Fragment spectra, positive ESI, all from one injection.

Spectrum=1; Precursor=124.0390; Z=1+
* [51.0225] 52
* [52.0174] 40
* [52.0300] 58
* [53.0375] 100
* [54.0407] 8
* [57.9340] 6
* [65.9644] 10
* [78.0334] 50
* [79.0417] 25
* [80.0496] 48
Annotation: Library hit: nicotinic acid; C6H5NO2; [M+H]+; O=C(O)c1cccnc1. Could also be Isonicotinic acid (O=C(O)c1ccncc1). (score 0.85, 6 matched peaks). RT 2.0 min.
Peak formulas, by exact mass: m/z 80.0496 C5H6N+ | m/z 79.0417 C5H5N+• | m/z 78.0334 C5H4N+ | m/z 53.0375 C4H5+ | m/z 52.0174 C3H2N+ | m/z 51.0225 C4H3+

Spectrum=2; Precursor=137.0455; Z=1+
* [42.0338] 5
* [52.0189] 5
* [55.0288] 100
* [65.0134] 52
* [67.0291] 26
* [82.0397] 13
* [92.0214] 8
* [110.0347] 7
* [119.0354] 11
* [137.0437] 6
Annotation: [M+H]+, C5H4N4O, c1(=O)[nH]cnc2[nH]cnc12, Hypoxanthine [level 2]. Compound class: Organoheterocyclic compounds > Imidazopyrimidines. RT 2.0 min.
Peak formulas, by exact mass: m/z 119.0354 C5H3N4+ | m/z 110.0347 C4H4N3O+ | m/z 82.0397 C3H4N3+ | m/z 67.0291 C3H3N2+ | m/z 65.0134 C3HN2+ | m/z 55.0288 C2H3N2+

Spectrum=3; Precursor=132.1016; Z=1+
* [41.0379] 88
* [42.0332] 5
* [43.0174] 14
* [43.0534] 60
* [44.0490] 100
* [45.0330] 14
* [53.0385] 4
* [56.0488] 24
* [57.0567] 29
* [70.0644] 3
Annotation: Likely formula C6H13NO2 ([M+H]+, ion C6H14NO2+). Class: Carboxylic acids and derivatives. (p = 1.00). RT 2.0 min.
Chance of each structure for C6H13NO2 [M+H]+: Leucine, CC(C)CC(N)C(=O)O: 0.40 | Isoleucine, CCC(C)C(N)C(=O)O: 0.20 | none of these: 0.40
Peak formulas, by exact mass: m/z 56.0488 C3H6N+ | m/z 45.0330 C2H5O+ | m/z 44.0490 C2H6N+ | m/z 43.0534 C3H7+ | m/z 43.0174 C2H3O+ | m/z 42.0332 C2H4N+ | m/z 41.0379 C3H5+

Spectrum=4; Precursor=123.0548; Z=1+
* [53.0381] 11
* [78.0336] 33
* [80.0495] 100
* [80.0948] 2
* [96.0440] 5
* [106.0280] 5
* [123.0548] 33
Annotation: [M+H]+, C6H6N2O, c1ccc(C(=N)O)cn1, Nicotinamide [level 2]. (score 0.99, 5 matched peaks). RT 2.0 min.
Peak formulas, by exact mass: m/z 123.0548 C6H7N2O+ precursor | m/z 106.0280 C6H4NO+ | m/z 96.0440 C5H6NO+ | m/z 80.0495 C5H6N+ | m/z 78.0336 C5H4N+ | m/z 53.0381 C4H5+

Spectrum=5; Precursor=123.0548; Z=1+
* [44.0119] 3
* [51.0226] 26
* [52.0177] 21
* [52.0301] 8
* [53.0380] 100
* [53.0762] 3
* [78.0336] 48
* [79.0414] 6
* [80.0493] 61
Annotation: [M+H]+, C6H6N2O, N=C(O)c1cccnc1, Nicotinamide [level 2]. (Organoheterocyclic compounds / Pyridines and derivatives). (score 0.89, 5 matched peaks). RT 2.0 min.
Peak formulas, by exact mass: m/z 80.0493 C5H6N+ | m/z 78.0336 C5H4N+ | m/z 53.0380 C4H5+ | m/z 52.0177 C3H2N+ | m/z 51.0226 C4H3+

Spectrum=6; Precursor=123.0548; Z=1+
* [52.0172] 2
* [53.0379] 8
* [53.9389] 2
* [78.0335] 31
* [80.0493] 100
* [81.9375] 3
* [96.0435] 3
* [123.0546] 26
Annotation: Nicotinamide, C6H6N2O, [M+H]+, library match (level 2). SMILES N=C(O)c1cccnc1. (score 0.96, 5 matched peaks). RT 2.1 min.
Peak formulas, by exact mass: m/z 123.0546 C6H7N2O+ precursor | m/z 96.0435 C5H6NO+ | m/z 80.0493 C5H6N+ | m/z 78.0335 C5H4N+ | m/z 53.0379 C4H5+

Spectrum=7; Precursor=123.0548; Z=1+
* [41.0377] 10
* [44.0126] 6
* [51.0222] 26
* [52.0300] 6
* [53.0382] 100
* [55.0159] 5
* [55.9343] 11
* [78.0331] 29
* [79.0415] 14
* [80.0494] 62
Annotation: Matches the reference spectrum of Nicotinamide. Formula C6H6N2O, ion [M+H]+, structure N=C(O)c1cccnc1. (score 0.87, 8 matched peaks). RT 2.1 min.
Peak formulas, by exact mass: m/z 80.0494 C5H6N+ | m/z 79.0415 C5H5N+• | m/z 78.0331 C5H4N+ | m/z 53.0382 C4H5+ | m/z 51.0222 C4H3+ | m/z 41.0377 C3H5+

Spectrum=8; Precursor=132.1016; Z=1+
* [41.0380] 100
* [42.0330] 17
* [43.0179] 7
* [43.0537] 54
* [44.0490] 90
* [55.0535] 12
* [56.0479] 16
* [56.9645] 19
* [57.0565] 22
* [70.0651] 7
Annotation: Likely formula C6H13NO2 ([M+H]+, ion C6H14NO2+). (p = 0.99). RT 2.1 min.
Chance of each structure for C6H13NO2 [M+H]+: Leucine, CC(C)CC(N)C(=O)O: 0.40 | Isoleucine, CCC(C)C(N)C(=O)O: 0.20 | none of these: 0.40
Peak formulas, by exact mass: m/z 70.0651 C4H8N+ | m/z 55.0535 C4H7+ | m/z 44.0490 C2H6N+ | m/z 43.0537 C3H7+ | m/z 43.0179 C2H3O+ | m/z 42.0330 C2H4N+ | m/z 41.0380 C3H5+

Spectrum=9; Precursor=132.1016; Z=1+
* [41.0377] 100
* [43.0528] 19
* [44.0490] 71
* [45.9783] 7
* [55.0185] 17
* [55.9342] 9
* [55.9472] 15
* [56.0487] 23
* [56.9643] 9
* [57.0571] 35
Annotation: Likely formula C6H13NO2 ([M+H]+, ion C6H14NO2+). Class: Carboxylic acids and derivatives. (p = 0.97). RT 2.1 min.
Chance of each structure for C6H13NO2 [M+H]+: Leucine, CC(C)CC(N)C(=O)O: 0.39 | Isoleucine, CCC(C)C(N)C(=O)O: 0.20 | none of these: 0.41
Peak formulas, by exact mass: m/z 56.0487 C3H6N+ | m/z 55.0185 C3H3O+ | m/z 44.0490 C2H6N+ | m/z 41.0377 C3H5+

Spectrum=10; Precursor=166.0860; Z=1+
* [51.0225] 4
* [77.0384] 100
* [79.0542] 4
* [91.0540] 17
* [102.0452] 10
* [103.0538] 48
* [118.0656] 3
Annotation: C9H11NO2, seen as [M+H]+. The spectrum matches Phenylalanine, NC(Cc1ccccc1)C(=O)O (MSI level 2). RT 2.2 min.
Peak formulas, by exact mass: m/z 118.0656 C8H8N+ | m/z 103.0538 C8H7+ | m/z 91.0540 C7H7+ benzyl/tropylium | m/z 79.0542 C6H7+ (piece *c1ccccc1) | m/z 77.0384 C6H5+ phenyl | m/z 51.0225 C4H3+

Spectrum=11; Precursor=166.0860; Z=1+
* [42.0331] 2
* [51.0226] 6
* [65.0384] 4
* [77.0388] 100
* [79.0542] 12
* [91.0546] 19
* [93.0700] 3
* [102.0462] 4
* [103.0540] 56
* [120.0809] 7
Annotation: [M+H]+ of Phenylalanine (C9H11NO2); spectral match. NC(Cc1ccccc1)C(=O)O. Class: Carboxylic acids and derivatives. RT 2.3 min.
Peak formulas, by exact mass: m/z 120.0809 C8H10N+ phenylalanine immonium | m/z 103.0540 C8H7+ | m/z 93.0700 C7H9+ (piece *Cc1ccccc1) | m/z 91.0546 C7H7+ benzyl/tropylium | m/z 79.0542 C6H7+ (piece *c1ccccc1) | m/z 77.0388 C6H5+ phenyl | m/z 65.0384 C5H5+ | m/z 51.0226 C4H3+ | m/z 42.0331 C2H4N+

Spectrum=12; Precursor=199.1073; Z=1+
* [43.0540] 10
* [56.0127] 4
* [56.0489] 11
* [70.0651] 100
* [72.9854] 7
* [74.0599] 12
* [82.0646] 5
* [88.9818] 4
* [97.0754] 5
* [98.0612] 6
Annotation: Composition C9H15N2O3+; not identified further. (p = 1.00). RT 2.3 min.
Peak formulas, by exact mass: m/z 97.0754 C5H9N2+ | m/z 82.0646 C5H8N+ | m/z 74.0599 C3H8NO+ | m/z 70.0651 C4H8N+ | m/z 56.0489 C3H6N+ | m/z 56.0127 C2H2NO+ | m/z 43.0540 C3H7+

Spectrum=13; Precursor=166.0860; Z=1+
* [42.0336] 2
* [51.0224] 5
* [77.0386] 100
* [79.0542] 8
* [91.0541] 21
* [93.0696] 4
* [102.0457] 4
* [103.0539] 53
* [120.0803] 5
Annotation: Level 2: Phenylalanine | C9H11NO2 | [M+H]+ | NC(Cc1ccccc1)C(=O)O. RT 2.3 min.
Peak formulas, by exact mass: m/z 120.0803 C8H10N+ phenylalanine immonium | m/z 103.0539 C8H7+ | m/z 93.0696 C7H9+ (piece *Cc1ccccc1) | m/z 91.0541 C7H7+ benzyl/tropylium | m/z 79.0542 C6H7+ (piece *c1ccccc1) | m/z 77.0386 C6H5+ phenyl | m/z 51.0224 C4H3+ | m/z 42.0336 C2H4N+

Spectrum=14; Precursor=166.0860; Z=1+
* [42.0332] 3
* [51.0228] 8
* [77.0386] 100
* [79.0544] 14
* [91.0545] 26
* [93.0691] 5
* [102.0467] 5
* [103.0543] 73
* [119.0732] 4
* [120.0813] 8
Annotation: Phenylalanine, C9H11NO2, [M+H]+, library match (level 2). SMILES NC(Cc1ccccc1)C(=O)O. RT 2.3 min.
Peak formulas, by exact mass: m/z 120.0813 C8H10N+ phenylalanine immonium | m/z 103.0543 C8H7+ | m/z 93.0691 C7H9+ (piece *Cc1ccccc1) | m/z 91.0545 C7H7+ benzyl/tropylium | m/z 79.0544 C6H7+ (piece *c1ccccc1) | m/z 77.0386 C6H5+ phenyl | m/z 51.0228 C4H3+ | m/z 42.0332 C2H4N+

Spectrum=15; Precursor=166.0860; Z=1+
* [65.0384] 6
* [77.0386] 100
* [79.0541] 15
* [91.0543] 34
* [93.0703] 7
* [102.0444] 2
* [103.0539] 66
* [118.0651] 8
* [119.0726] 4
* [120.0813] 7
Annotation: [M+H]+ of Phenylalanine (C9H11NO2); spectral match. NC(Cc1ccccc1)C(=O)O. RT 2.4 min.
Peak formulas, by exact mass: m/z 120.0813 C8H10N+ phenylalanine immonium | m/z 118.0651 C8H8N+ | m/z 103.0539 C8H7+ | m/z 93.0703 C7H9+ (piece *Cc1ccccc1) | m/z 91.0543 C7H7+ benzyl/tropylium | m/z 79.0541 C6H7+ (piece *c1ccccc1) | m/z 77.0386 C6H5+ phenyl | m/z 65.0384 C5H5+

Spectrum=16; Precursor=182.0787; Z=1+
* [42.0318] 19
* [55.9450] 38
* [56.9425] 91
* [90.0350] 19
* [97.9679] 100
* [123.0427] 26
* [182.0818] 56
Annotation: No confident match or formula. RT 2.4 min.

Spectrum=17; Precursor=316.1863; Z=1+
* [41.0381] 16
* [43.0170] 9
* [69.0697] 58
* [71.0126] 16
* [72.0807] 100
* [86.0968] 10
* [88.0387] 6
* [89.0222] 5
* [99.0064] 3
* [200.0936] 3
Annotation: Likely formula C14H25N3O5 ([M+H]+, ion C14H26N3O5+). (p = 0.89). RT 2.5 min.
Chance of each structure for C14H25N3O5 [M+H]+: CC(C)CC(NC(=O)C1OC1C(=O)O)C(=O)NCCCCN: 0.44 | CCC(C)C(NC(=O)C1OC1C(=O)O)C(=O)NCCCCN: 0.26 | none of these: 0.30
Peak formulas, by exact mass: m/z 89.0222 C3H5O3+ | m/z 88.0387 C3H6NO2+ | m/z 86.0968 C5H12N+ | m/z 72.0807 C4H10N+ | m/z 71.0126 C3H3O2+ | m/z 69.0697 C5H9+ | m/z 43.0170 C2H3O+ | m/z 41.0381 C3H5+

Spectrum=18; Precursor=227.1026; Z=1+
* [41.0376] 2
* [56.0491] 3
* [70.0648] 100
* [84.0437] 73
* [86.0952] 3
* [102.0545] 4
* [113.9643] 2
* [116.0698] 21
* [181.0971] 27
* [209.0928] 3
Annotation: PyroGlu-Pro, C10H14N2O4, [M+H]+, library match (level 2). SMILES O=C1CCC(C(=O)N2CCCC2C(=O)O)N1. Class: Organic acids and derivatives / Carboxylic acids and derivatives. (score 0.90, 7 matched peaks). RT 2.5 min.
Peak formulas, by exact mass: m/z 181.0971 C9H13N2O2+ | m/z 116.0698 C5H10NO2+ | m/z 84.0437 C4H6NO+ (piece *C1CCC(=O)N1) | m/z 70.0648 C4H8N+ pyrrolinium (proline/pyrrolidine immonium) | m/z 56.0491 C3H6N+

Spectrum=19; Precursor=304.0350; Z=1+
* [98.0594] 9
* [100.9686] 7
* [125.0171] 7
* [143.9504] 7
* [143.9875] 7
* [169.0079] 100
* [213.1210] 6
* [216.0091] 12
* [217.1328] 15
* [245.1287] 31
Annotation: Unassigned. RT 2.5 min.

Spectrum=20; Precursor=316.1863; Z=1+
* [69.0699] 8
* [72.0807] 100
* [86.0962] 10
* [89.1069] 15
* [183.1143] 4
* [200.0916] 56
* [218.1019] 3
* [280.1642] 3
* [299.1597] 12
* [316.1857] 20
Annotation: Likely formula C14H25N3O5 ([M+H]+, ion C14H26N3O5+). Class: Carboxylic acids and derivatives. (p = 1.00). RT 2.6 min.
Chance of each structure for C14H25N3O5 [M+H]+: CC(C)CC(NC(=O)C1OC1C(=O)O)C(=O)NCCCCN: 0.37 | CCC(C)C(NC(=O)C1OC1C(=O)O)C(=O)NCCCCN: 0.11 | none of these: 0.52
Peak formulas, by exact mass: m/z 316.1857 C14H26N3O5+ precursor | m/z 299.1597 C14H23N2O5+ | m/z 200.0916 C9H14NO4+ | m/z 89.1069 C4H13N2+ | m/z 86.0962 C5H12N+ | m/z 72.0807 C4H10N+ | m/z 69.0699 C5H9+

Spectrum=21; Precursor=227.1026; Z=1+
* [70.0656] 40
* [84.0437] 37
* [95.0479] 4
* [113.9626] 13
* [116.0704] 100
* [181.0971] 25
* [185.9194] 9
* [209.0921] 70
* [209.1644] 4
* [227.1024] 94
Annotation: Neutral formula C10H14N2O4 ([M+H]+); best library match PyroGlu-Pro, SMILES O=C1CCC(C(=O)N2CCCC2C(=O)O)N1. Class: Carboxylic acids and derivatives. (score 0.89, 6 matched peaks). RT 2.6 min.
Peak formulas, by exact mass: m/z 227.1024 C10H15N2O4+ precursor | m/z 209.0921 C10H13N2O3+ | m/z 181.0971 C9H13N2O2+ | m/z 116.0704 C5H10NO2+ | m/z 84.0437 C4H6NO+ (piece *C1CCC(=O)N1) | m/z 70.0656 C4H8N+ pyrrolinium (proline/pyrrolidine immonium)

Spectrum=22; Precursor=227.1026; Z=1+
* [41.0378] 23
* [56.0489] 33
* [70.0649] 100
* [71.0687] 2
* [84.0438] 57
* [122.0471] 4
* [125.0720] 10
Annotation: Likely formula C10H14N2O4 ([M+H]+, ion C10H15N2O4+). Class: Carboxylic acids and derivatives. (p = 0.94). RT 2.6 min.
Chance of each structure for C10H14N2O4 [M+H]+: Cyclo(Pro-Glu), O=C(O)CCC1NC(=O)C2CCCN2C1=O: 0.42 | none of these: 0.58
Peak formulas, by exact mass: m/z 84.0438 C4H6NO+ | m/z 70.0649 C4H8N+ | m/z 56.0489 C3H6N+ | m/z 41.0378 C3H5+

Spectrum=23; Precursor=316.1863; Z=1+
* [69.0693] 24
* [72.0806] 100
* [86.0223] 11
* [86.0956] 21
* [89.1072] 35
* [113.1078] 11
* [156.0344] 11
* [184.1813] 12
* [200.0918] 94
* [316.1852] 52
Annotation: Likely formula C14H25N3O5 ([M+H]+, ion C14H26N3O5+). (p = 0.96). RT 2.6 min.
Chance of each structure for C14H25N3O5 [M+H]+: CC(C)CC(NC(=O)C1OC1C(=O)O)C(=O)NCCCCN: 0.37 | CCC(C)C(NC(=O)C1OC1C(=O)O)C(=O)NCCCCN: 0.11 | none of these: 0.52
Peak formulas, by exact mass: m/z 316.1852 C14H26N3O5+ precursor | m/z 200.0918 C9H14NO4+ | m/z 184.1813 C10H22N3+ | m/z 113.1078 C6H13N2+ | m/z 89.1072 C4H13N2+ | m/z 86.0956 C5H12N+ | m/z 72.0806 C4H10N+ | m/z 69.0693 C5H9+

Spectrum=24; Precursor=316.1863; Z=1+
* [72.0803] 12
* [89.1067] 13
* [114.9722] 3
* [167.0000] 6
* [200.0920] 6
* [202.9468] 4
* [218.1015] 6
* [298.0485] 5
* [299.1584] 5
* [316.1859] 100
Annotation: Likely formula C14H25N3O5 ([M+H]+, ion C14H26N3O5+). (p = 0.96). RT 2.7 min.
Chance of each structure for C14H25N3O5 [M+H]+: CC(C)CC(NC(=O)C1OC1C(=O)O)C(=O)NCCCCN: 0.44 | CCC(C)C(NC(=O)C1OC1C(=O)O)C(=O)NCCCCN: 0.08 | none of these: 0.48
Peak formulas, by exact mass: m/z 316.1859 C14H26N3O5+ precursor | m/z 299.1584 C14H23N2O5+ | m/z 218.1015 C9H16NO5+ | m/z 200.0920 C9H14NO4+ | m/z 89.1067 C4H13N2+ | m/z 72.0803 C4H10N+

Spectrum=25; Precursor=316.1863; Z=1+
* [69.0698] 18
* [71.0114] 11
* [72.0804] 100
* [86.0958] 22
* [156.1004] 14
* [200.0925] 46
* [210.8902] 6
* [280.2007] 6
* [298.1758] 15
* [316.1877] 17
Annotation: Likely formula C14H25N3O5 ([M+H]+, ion C14H26N3O5+). Class: Carboxylic acids and derivatives. (p = 0.92). RT 2.7 min.
Chance of each structure for C14H25N3O5 [M+H]+: CC(C)CC(NC(=O)C1OC1C(=O)O)C(=O)NCCCCN: 0.37 | CCC(C)C(NC(=O)C1OC1C(=O)O)C(=O)NCCCCN: 0.11 | none of these: 0.52
Peak formulas, by exact mass: m/z 316.1877 C14H26N3O5+ precursor | m/z 298.1758 C14H24N3O4+ | m/z 86.0958 C5H12N+ | m/z 72.0804 C4H10N+ | m/z 69.0698 C5H9+

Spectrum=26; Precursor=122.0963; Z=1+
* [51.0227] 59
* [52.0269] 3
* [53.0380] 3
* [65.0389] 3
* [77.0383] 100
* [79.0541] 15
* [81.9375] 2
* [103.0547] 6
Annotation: Composition C8H12N+; not identified further. (p = 0.99). RT 2.8 min.
Peak formulas, by exact mass: m/z 79.0541 C6H7+ | m/z 77.0383 C6H5+ | m/z 51.0227 C4H3+

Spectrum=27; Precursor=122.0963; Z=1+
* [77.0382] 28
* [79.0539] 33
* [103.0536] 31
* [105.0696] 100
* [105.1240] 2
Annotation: Formula only (level 4): ion C8H12N+; adduct uncertain. RT 2.8 min.
Peak formulas, by exact mass: m/z 105.0696 C8H9+ | m/z 79.0539 C6H7+ | m/z 77.0382 C6H5+

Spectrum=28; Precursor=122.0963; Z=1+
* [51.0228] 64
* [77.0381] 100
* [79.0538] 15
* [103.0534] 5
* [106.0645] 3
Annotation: Composition C8H12N+; not identified further. (p = 0.99). RT 2.8 min.
Peak formulas, by exact mass: m/z 79.0538 C6H7+ | m/z 77.0381 C6H5+ | m/z 51.0228 C4H3+

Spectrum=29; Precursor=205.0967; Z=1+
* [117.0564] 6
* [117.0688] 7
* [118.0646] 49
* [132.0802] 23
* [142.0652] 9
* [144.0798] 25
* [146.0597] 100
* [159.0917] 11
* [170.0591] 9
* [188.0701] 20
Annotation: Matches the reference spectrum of Tryptophan. Formula C11H12N2O2, ion [M+H]+, structure NC(Cc1c[nH]c2ccccc12)C(=O)O. Belongs to Organoheterocyclic compounds / Indoles and derivatives. RT 2.8 min.
Peak formulas, by exact mass: m/z 188.0701 C11H10NO2+ | m/z 170.0591 C11H8NO+ | m/z 159.0917 C10H11N2+ tryptophan immonium | m/z 146.0597 C9H8NO+ | m/z 144.0798 C10H10N+ | m/z 142.0652 C10H8N+ | m/z 132.0802 C9H10N+ (piece *Cc1c[nH]c2ccccc12) | m/z 118.0646 C8H8N+ (piece *c1c[nH]c2ccccc12) | m/z 117.0688 C9H9+

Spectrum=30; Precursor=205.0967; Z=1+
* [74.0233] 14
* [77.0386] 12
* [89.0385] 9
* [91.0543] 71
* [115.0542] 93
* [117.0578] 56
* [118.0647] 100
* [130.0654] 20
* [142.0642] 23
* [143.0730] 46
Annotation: [M+H]+ of Tryptophan (C11H12N2O2); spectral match. NC(Cc1c[nH]c2ccccc12)C(=O)O. (Organoheterocyclic compounds > Indoles and derivatives). RT 2.8 min.
Peak formulas, by exact mass: m/z 143.0730 C10H9N+• | m/z 142.0642 C10H8N+ | m/z 130.0654 C9H8N+ indolylmethyl (quinolinium) | m/z 118.0647 C8H8N+ (piece *c1c[nH]c2ccccc12) | m/z 117.0578 C8H7N+• | m/z 115.0542 C9H7+ | m/z 91.0543 C7H7+ | m/z 89.0385 C7H5+ | m/z 77.0386 C6H5+ phenyl | m/z 74.0233 C2H4NO2+

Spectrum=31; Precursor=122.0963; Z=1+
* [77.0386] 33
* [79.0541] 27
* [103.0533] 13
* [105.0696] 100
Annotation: The ion is best explained as C8H12N+. RT 2.8 min.
Peak formulas, by exact mass: m/z 105.0696 C8H9+ | m/z 79.0541 C6H7+ | m/z 77.0386 C6H5+

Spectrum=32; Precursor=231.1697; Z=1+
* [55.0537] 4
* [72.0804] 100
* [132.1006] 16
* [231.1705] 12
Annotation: Likely formula C11H22N2O3 ([M+H]+, ion C11H23N2O3+). Class: Carboxylic acids and derivatives. (p = 0.99). RT 2.9 min.
Chance of each structure for C11H22N2O3 [M+H]+: Valylleucine, CC(C)CC(NC(=O)C(N)C(C)C)C(=O)O: 0.08 | ValylIsoleucine, CCC(C)C(NC(=O)C(N)C(C)C)C(=O)O: 0.05 | none of these: 0.87
Peak formulas, by exact mass: m/z 231.1705 C11H23N2O3+ precursor | m/z 132.1006 C6H14NO2+ | m/z 72.0804 C4H10N+ | m/z 55.0537 C4H7+

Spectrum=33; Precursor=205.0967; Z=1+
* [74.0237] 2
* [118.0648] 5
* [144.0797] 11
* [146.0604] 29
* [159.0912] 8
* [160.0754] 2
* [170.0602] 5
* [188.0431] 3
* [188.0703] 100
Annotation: [M+H]+, C11H12N2O2, NC(Cc1c[nH]c2ccccc12)C(=O)O, Tryptophan [level 2] The isomer O=C(O)CNCc1c[nH]c2ccccc12 fits about as well. (Organoheterocyclic compounds > Indoles and derivatives). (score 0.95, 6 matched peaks). RT 2.9 min.
Peak formulas, by exact mass: m/z 188.0703 C11H10NO2+ | m/z 170.0602 C11H8NO+ | m/z 160.0754 C10H10NO+ | m/z 159.0912 C10H11N2+ | m/z 146.0604 C9H8NO+ | m/z 144.0797 C10H10N+ | m/z 118.0648 C8H8N+ | m/z 74.0237 C2H4NO2+

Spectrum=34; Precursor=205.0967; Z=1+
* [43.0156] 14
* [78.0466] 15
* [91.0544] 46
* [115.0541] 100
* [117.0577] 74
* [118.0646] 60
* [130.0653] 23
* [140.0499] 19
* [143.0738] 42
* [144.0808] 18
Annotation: Likely formula C11H12N2O2 ([M+H]+, ion C11H13N2O2+). (p = 0.96). RT 2.9 min.
Chance of each structure for C11H12N2O2 [M+H]+: Tryptophan, NC(Cc1c[nH]c2ccccc12)C(=O)O: 0.30 | none of these: 0.70
Peak formulas, by exact mass: m/z 144.0808 C10H10N+ | m/z 140.0499 C10H6N+ | m/z 130.0653 C9H8N+ | m/z 118.0646 C8H8N+ | m/z 117.0577 C8H7N+• | m/z 115.0541 C9H7+ | m/z 91.0544 C7H7+ | m/z 78.0466 C6H6+•

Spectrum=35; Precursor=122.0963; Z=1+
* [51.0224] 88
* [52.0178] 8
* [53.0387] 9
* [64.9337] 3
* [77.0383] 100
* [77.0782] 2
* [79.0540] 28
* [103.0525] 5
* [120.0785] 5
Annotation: Composition C8H12N+; not identified further. (p = 0.99). RT 2.9 min.
Peak formulas, by exact mass: m/z 79.0540 C6H7+ | m/z 77.0383 C6H5+ | m/z 53.0387 C4H5+ | m/z 52.0178 C3H2N+ | m/z 51.0224 C4H3+

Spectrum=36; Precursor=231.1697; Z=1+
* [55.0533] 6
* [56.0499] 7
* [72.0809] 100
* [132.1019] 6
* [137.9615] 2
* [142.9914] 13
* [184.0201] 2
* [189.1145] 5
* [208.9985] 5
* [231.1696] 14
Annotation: Likely formula C11H22N2O3 ([M+H]+, ion C11H23N2O3+). (p = 0.97). RT 2.9 min.
Chance of each structure for C11H22N2O3 [M+H]+: Valylleucine, CC(C)CC(NC(=O)C(N)C(C)C)C(=O)O: 0.08 | ValylIsoleucine, CCC(C)C(NC(=O)C(N)C(C)C)C(=O)O: 0.05 | none of these: 0.87
Peak formulas, by exact mass: m/z 231.1696 C11H23N2O3+ precursor | m/z 132.1019 C6H14NO2+ | m/z 72.0809 C4H10N+ | m/z 56.0499 C3H6N+ | m/z 55.0533 C4H7+

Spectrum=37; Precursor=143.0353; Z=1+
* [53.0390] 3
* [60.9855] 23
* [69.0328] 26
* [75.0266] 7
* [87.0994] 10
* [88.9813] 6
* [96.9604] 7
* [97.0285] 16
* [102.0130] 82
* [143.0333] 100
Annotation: No confident match or formula. RT 3.0 min.

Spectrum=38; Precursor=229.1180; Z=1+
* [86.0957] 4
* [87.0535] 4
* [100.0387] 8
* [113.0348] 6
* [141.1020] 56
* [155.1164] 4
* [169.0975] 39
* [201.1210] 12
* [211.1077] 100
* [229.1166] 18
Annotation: Likely formula C10H16N2O4 ([M+H]+, ion C10H17N2O4+). (p = 0.99). RT 3.1 min.
Chance of each structure for C10H16N2O4 [M+H]+: CC(C)CC1NC(=O)C(CC(=O)O)NC1=O: 0.21 | 2-(5-butan-2-yl-3,6-dioxopiperazin-2-yl)acetic acid, CCC(C)C1NC(=O)C(CC(=O)O)NC1=O (in silico): 0.04 | none of these: 0.75
Peak formulas, by exact mass: m/z 229.1166 C10H17N2O4+ precursor | m/z 211.1077 C10H15N2O3+ | m/z 169.0975 C8H13N2O2+ | m/z 141.1020 C7H13N2O+ | m/z 113.0348 C4H5N2O2+ | m/z 100.0387 C4H6NO2+ | m/z 86.0957 C5H12N+

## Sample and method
Source: Aspergillus section Flavi
MS platform: Agilent Quadrupole Time-of-Flight LC/MS
Time: 7 days
Extract: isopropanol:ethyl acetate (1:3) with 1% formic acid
Material: agar culture plugs
Medium: Czapek yeast agar (CYA)
Project: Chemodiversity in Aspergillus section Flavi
